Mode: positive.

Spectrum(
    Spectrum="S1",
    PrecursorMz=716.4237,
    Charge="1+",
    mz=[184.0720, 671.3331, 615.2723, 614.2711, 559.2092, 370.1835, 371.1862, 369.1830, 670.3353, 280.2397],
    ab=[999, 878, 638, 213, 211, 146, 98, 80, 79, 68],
    label=["C5H15NO4P+", "", "", "", "", "", "", "C26H25O2+", "", ""]
)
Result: Lipid: PC 32:9 (C40H62NO8P, [M+H]+). tR 24.5 min.

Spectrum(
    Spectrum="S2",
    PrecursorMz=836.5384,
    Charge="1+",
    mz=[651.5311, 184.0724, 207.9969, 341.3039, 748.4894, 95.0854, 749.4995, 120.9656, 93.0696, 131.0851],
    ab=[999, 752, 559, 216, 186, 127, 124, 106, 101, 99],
    label=["", "", "", "C21H41O3+", "C42H71NO8P+ (loss of C4H8O2)", "C7H11+", "", "", "C7H9+", "C10H11+"]
)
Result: phosphatidylserine; PS 40:6; C46H78NO10P; [M+H]+. tR 24.8 min.

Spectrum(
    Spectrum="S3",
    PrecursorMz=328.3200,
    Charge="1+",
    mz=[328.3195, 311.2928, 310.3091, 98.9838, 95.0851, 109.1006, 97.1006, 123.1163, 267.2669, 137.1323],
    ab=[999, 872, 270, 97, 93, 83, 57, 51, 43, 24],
    label=["C20H42NO2+ (precursor)", "C20H39O2+ (loss of NH3)", "C20H40NO+ (loss of H2O)", "", "C7H11+", "C8H13+", "C7H13+", "C9H15+", "C18H35O+ (loss of C2H7NO)", ""]
)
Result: NAE 18:0, CCCCCCCCCCCCCCCCCC(=O)NCCO or a close isomer (C20H41NO2, [M+H]+). Class: Organonitrogen compounds. tR 24.8 min.
Ranked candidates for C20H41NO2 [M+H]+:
- NAE 18:0, CCCCCCCCCCCCCCCCCC(=O)NCCO 0.37
- none of these 0.63

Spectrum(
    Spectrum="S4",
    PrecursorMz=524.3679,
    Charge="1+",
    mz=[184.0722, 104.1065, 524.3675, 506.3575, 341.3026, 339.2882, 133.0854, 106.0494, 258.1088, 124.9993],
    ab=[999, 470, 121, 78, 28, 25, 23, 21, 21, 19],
    label=["C5H15NO4P+", "C5H14NO+", "C26H55NO7P+ (precursor)", "C26H53NO6P+ (loss of H2O)", "", "", "", "", "", ""]
)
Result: LPC 18:0, C26H54NO7P, [M+H]+; lysophosphatidylcholine by its class-specific fragments. The spectrum gives chain length, not branching or attachment site. tR 25.3 min.

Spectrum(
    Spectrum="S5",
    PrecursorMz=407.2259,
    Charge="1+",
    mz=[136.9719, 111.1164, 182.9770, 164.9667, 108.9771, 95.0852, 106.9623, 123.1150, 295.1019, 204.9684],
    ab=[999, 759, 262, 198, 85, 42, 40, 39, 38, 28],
    label=["C3H5O2S2+", "C8H15+", "C4H7O4S2+", "C4H5O3S2+", "C2H5OS2+", "C7H11+", "", "", "", ""]
)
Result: Ion C20H39O4S2+, likely [M+H]+ of C20H38O4S2; structure open. tR 25.5 min.
Ranked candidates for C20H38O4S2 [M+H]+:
- CCCCC(CC)COC(=O)CSSCC(=O)OCC(CC)CCCC 0.14
- CC(C)CCCCCOC(=O)CSSCC(=O)OCCCCCC(C)C 0.12
- octyl 2-[(2-octoxy-2-oxoethyl)disulfanyl]acetate, CCCCCCCCOC(=O)CSSCC(=O)OCCCCCCCC 0.06
- none of these 0.68

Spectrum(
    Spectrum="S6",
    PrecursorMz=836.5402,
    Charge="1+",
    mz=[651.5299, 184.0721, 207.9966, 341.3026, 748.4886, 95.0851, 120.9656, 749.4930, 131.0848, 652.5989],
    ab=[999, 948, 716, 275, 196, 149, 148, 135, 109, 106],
    label=["", "", "", "C21H41O3+", "C42H71NO8P+ (loss of C4H8O2)", "C7H11+", "", "", "C10H11+", "C44H78NO2+"]
)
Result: Level 3: PS 40:6 | C46H78NO10P | [M+H]+. Sum composition; the individual chains are not resolved. tR 25.8 min.

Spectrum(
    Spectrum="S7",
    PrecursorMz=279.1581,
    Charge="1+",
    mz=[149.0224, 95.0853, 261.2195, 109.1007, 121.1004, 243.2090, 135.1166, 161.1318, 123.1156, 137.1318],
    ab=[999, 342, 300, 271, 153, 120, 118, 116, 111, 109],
    label=["C8H5O3+", "C7H11+", "", "C8H13+", "C9H13+", "", "C10H15+", "C12H17+", "C9H15+", "C10H17+"]
)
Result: Ion C16H23O4+, likely [M+H]+ of C16H22O4; structure open. tR 27.6 min.
Ranked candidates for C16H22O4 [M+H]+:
- Dibutyl phthalate, CCCCOC(=O)c1ccccc1C(=O)OCCCC 0.30
- Diisobutyl phthalate, CC(C)COC(=O)c1ccccc1C(=O)OCC(C)C 0.05
- none of these 0.65

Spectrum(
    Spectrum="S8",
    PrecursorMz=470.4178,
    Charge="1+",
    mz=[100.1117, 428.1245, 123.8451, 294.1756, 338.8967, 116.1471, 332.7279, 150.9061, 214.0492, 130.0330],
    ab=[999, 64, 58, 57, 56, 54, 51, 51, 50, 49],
    label=["C6H14N+", "", "", "", "", "", "", "", "", ""]
)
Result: The ion is C28H56NO4+. tR 28.5 min.

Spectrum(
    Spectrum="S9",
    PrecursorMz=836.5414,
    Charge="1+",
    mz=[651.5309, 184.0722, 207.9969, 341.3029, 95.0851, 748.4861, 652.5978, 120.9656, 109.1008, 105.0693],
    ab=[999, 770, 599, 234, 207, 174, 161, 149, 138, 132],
    label=["", "", "", "C21H41O3+", "C7H11+", "C42H71NO8P+ (loss of C4H8O2)", "C44H78NO2+", "", "C8H13+", "C8H9+"]
)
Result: PS 40:6, C46H78NO10P, [M+H]+; phosphatidylserine by its class-specific fragments. tR 29.1 min.

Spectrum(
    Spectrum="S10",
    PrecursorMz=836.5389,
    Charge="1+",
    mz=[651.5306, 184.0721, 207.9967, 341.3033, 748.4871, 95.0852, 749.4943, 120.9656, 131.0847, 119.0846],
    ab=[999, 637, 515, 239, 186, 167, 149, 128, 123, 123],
    label=["", "", "", "C21H41O3+", "C42H71NO8P+ (loss of C4H8O2)", "C7H11+", "", "", "C10H11+", "C9H11+"]
)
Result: Fragments are those of a phosphatidylserine. Mass fits PS 40:6, C46H78NO10P, as [M+H]+. tR 30.1 min.

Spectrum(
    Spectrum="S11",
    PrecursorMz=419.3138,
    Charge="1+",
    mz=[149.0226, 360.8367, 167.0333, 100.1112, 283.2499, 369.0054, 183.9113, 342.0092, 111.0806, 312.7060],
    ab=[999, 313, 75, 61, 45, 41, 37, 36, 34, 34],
    label=["C8H5O3+", "", "C8H7O4+", "", "", "", "", "", "", ""]
)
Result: Ion C26H43O4+, likely [M+H]+ of C26H42O4; structure open. tR 31.0 min.
Ranked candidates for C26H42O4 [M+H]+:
- Diisononyl phthalate, CC(C)CCCCCCOC(=O)c1ccccc1C(=O)OCCCCCCC(C)C 0.29
- Octyl decyl phthalate, CCCCCCCCCCOC(=O)c1ccccc1C(=O)OCCCCCCCC 0.06
- Dinonyl phthalate, CCCCCCCCCOC(=O)c1ccccc1C(=O)OCCCCCCCCC 0.05
- none of these 0.60

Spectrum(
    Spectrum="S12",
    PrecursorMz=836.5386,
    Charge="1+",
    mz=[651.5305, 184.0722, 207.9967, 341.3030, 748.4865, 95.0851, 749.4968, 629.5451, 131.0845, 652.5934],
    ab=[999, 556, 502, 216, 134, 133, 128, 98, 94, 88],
    label=["", "", "", "C21H41O3+", "C42H71NO8P+ (loss of C4H8O2)", "C7H11+", "", "C41H73O4+", "C10H11+", ""]
)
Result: Lipid: PS 40:6 (C46H78NO10P, [M+H]+). tR 31.2 min.

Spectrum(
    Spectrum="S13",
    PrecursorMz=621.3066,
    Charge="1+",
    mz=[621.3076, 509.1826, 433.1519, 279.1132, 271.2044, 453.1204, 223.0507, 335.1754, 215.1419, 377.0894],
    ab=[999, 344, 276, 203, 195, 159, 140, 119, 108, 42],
    label=["C33H51O7P2+ (precursor)", "C25H35O7P2+", "C19H31O7P2+", "C15H20O3P+", "C19H27O+", "C21H27O7P2+", "C11H12O3P+", "C19H28O3P+", "C15H19O+", "C15H23O7P2+"]
)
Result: Ion C33H51O7P2+, likely [M+H]+ of C33H50O7P2; structure open. tR 31.3 min.
Ranked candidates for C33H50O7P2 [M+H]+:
- CC(C)(C)c1ccc(OP2OCC3(CO2)COP(=O)(Oc2ccc(C(C)(C)C)cc2C(C)(C)C)OC3)c(C(C)(C)C)c1 0.30
- CC(C)(C)c1ccc(OP2(=O)OCC3(CO2)COP(=O)(c2ccc(C(C)(C)C)cc2C(C)(C)C)OC3)c(C(C)(C)C)c1 (in silico) 0.04
- none of these 0.66

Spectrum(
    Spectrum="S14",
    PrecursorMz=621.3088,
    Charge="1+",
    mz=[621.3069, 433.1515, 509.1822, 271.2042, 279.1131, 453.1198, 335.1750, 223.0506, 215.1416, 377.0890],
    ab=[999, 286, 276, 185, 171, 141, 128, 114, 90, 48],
    label=["C33H51O7P2+ (precursor)", "C19H31O7P2+", "C25H35O7P2+", "C19H27O+", "C15H20O3P+", "C21H27O7P2+", "C19H28O3P+", "C11H12O3P+", "C15H19O+", "C15H23O7P2+"]
)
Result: Ion C33H51O7P2+, likely [M+H]+ of C33H50O7P2; structure open. Class: Benzene and substituted derivatives. tR 32.4 min.
Ranked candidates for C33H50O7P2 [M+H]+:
- CC(C)(C)c1ccc(OP2OCC3(CO2)COP(=O)(Oc2ccc(C(C)(C)C)cc2C(C)(C)C)OC3)c(C(C)(C)C)c1 0.30
- CC(C)(C)c1ccc(OP2(=O)OCC3(CO2)COP(=O)(c2ccc(C(C)(C)C)cc2C(C)(C)C)OC3)c(C(C)(C)C)c1 (in silico) 0.04
- none of these 0.66

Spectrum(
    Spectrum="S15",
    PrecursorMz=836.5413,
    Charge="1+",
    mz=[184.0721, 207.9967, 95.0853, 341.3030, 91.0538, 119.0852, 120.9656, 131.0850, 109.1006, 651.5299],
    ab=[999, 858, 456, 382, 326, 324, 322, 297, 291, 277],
    label=["C5H15NO4P+", "", "C7H11+", "C21H41O3+", "C7H7+", "C9H11+", "", "C10H11+", "C8H13+", ""]
)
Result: [M+H]+ of PS 40:6, C46H78NO10P. tR 32.4 min.

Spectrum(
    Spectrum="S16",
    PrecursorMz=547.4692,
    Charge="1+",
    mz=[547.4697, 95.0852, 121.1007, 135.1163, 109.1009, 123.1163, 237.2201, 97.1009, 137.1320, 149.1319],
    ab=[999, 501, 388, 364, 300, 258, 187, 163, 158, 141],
    label=["C35H63O4+ (precursor)", "C7H11+", "C9H13+", "C10H15+", "C8H13+", "C9H15+", "C16H29O+", "C7H13+", "C10H17+", "C11H17+"]
)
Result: The ion is C35H63O4+. Class: Glycerolipids. tR 32.8 min.

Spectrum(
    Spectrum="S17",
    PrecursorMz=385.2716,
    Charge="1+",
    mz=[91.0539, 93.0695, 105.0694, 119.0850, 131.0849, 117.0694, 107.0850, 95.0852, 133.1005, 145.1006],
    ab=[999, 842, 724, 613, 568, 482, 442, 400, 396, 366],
    label=["C7H7+", "C7H9+", "C8H9+", "C9H11+", "C10H11+", "C9H9+", "C8H11+", "C7H11+", "C10H13+", "C11H13+"]
)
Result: The ion is C25H37O3+. tR 34.3 min.

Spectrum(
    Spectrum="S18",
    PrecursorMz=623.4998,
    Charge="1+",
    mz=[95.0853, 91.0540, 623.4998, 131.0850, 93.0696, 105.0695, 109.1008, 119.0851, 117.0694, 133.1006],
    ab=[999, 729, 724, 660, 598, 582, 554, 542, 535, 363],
    label=["C7H11+", "C7H7+", "C41H67O4+ (precursor)", "C10H11+", "C7H9+", "C8H9+", "C8H13+", "C9H11+", "C9H9+", "C10H13+"]
)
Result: The ion is C41H67O4+. Class: Glycerolipids. tR 34.8 min.

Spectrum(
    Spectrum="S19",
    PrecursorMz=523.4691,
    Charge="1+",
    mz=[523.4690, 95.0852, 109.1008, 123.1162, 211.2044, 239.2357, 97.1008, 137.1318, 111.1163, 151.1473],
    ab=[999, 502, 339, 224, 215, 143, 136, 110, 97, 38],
    label=["C33H63O4+ (precursor)", "C7H11+", "C8H13+", "C9H15+", "C14H27O+", "C16H31O+", "C7H13+", "C10H17+", "C8H15+", "C11H19+"]
)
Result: The ion is C33H63O4+. tR 35.3 min.

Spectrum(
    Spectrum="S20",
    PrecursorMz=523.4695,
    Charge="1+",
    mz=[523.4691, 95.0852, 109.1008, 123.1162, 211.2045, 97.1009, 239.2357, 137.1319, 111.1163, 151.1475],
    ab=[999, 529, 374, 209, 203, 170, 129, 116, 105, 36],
    label=["C33H63O4+ (precursor)", "C7H11+", "C8H13+", "C9H15+", "C14H27O+", "C7H13+", "C16H31O+", "C10H17+", "C8H15+", "C11H19+"]
)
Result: The ion is C33H63O4+. tR 36.3 min.

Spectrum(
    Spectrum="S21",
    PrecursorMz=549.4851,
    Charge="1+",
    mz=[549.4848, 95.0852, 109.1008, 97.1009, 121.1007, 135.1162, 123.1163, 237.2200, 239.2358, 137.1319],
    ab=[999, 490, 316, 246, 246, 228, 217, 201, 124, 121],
    label=["C35H65O4+ (precursor)", "C7H11+", "C8H13+", "C7H13+", "C9H13+", "C10H15+", "C9H15+", "C16H29O+", "C16H31O+", "C10H17+"]
)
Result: The ion is C35H65O4+. Class: Glycerolipids. tR 36.5 min.

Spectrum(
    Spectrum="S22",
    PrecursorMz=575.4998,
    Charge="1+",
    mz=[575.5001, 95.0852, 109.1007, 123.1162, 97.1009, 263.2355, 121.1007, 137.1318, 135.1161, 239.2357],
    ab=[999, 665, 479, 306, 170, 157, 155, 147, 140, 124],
    label=["C37H67O4+ (precursor)", "C7H11+", "C8H13+", "C9H15+", "C7H13+", "C18H31O+", "C9H13+", "C10H17+", "C10H15+", "C16H31O+"]
)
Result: The ion is C37H67O4+. Class: Glycerolipids. tR 36.8 min.

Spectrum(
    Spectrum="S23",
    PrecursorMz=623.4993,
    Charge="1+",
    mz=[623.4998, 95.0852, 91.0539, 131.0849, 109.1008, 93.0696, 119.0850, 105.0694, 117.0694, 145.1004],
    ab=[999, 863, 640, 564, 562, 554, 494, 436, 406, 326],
    label=["C41H67O4+ (precursor)", "C7H11+", "C7H7+", "C10H11+", "C8H13+", "C7H9+", "C9H11+", "C8H9+", "C9H9+", "C11H13+"]
)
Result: The ion is C41H67O4+. tR 36.9 min.

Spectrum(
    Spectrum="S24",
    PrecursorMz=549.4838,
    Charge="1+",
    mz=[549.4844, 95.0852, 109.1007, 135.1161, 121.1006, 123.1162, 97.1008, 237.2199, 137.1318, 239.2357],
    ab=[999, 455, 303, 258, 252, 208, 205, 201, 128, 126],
    label=["C35H65O4+ (precursor)", "C7H11+", "C8H13+", "C10H15+", "C9H13+", "C9H15+", "C7H13+", "C16H29O+", "C10H17+", "C16H31O+"]
)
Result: Ion C35H65O4+, likely [M+H-H2O]+ of C35H66O5; structure open. Class: Glycerolipids. tR 37.5 min.

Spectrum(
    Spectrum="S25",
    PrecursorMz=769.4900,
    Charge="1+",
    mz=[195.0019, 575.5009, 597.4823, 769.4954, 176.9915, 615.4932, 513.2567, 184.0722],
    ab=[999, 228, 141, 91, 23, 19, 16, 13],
    label=["C3H9NaO6P+", "", "", "C40H75NaO10P+ (precursor)", "", "", "", ""]
)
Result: Ion C40H75NaO10P+, likely [M+Na]+ of C40H75O10P; structure open. tR 38.4 min.

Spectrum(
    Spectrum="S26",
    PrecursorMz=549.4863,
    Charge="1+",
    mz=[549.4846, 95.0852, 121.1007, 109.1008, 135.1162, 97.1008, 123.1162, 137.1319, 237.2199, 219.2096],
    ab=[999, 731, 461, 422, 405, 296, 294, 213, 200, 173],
    label=["C35H65O4+ (precursor)", "C7H11+", "C9H13+", "C8H13+", "C10H15+", "C7H13+", "C9H15+", "C10H17+", "C16H29O+", "C16H27+"]
)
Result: Ion C35H65O4+, likely [M+H-H2O]+ of C35H66O5; structure open. tR 38.6 min.

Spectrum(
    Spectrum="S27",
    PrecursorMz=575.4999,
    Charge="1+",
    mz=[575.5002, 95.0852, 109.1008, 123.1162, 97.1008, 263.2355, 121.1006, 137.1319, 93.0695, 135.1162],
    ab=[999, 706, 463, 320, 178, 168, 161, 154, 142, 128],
    label=["C37H67O4+ (precursor)", "C7H11+", "C8H13+", "C9H15+", "C7H13+", "C18H31O+", "C9H13+", "C10H17+", "C7H9+", "C10H15+"]
)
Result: The ion is C37H67O4+. tR 38.8 min.

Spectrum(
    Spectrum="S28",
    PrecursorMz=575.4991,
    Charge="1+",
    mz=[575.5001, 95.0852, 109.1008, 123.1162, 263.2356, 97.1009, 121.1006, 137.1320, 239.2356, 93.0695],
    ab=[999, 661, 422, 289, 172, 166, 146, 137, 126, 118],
    label=["C37H67O4+ (precursor)", "C7H11+", "C8H13+", "C9H15+", "C18H31O+", "C7H13+", "C9H13+", "C10H17+", "C16H31O+", "C7H9+"]
)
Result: Ion C37H67O4+, likely [M+H-H2O]+ of C37H68O5; structure open. tR 39.8 min.

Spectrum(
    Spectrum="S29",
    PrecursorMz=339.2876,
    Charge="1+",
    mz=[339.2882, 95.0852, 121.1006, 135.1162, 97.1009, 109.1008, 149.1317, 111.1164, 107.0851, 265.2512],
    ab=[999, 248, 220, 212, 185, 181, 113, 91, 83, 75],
    label=["C21H39O3+ (precursor)", "C7H11+", "C9H13+", "C10H15+", "C7H13+", "C8H13+", "C11H17+", "C8H15+", "C8H11+", "C18H33O+ (loss of C3H6O2)"]
)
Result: The ion is C21H39O3+. tR 40.1 min.

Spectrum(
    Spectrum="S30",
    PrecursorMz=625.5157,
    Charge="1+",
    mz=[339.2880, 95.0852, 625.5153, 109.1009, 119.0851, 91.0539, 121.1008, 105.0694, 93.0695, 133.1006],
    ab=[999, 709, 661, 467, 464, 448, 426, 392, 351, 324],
    label=["C21H39O3+", "C7H11+", "C41H69O4+ (precursor)", "C8H13+", "C9H11+", "C7H7+", "C9H13+", "C8H9+", "C7H9+", "C10H13+"]
)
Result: Ion C41H69O4+, likely [M+H-H2O]+ of C41H70O5; structure open. Class: Glycerolipids. tR 40.1 min.

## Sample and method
Source: Mus musculus
Mass spectrometer: LTQ Orbitrap Velos
Study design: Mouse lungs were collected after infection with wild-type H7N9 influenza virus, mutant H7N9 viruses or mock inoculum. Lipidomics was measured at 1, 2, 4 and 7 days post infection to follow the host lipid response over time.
This injection: material: lung; method: lipidomics LC-MS/MS positive mode, LTQ Orbitrap Velos; time: 4 days
Study: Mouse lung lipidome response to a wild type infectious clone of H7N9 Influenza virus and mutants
Keywords: omics, lipidomics, H7N9
Accession: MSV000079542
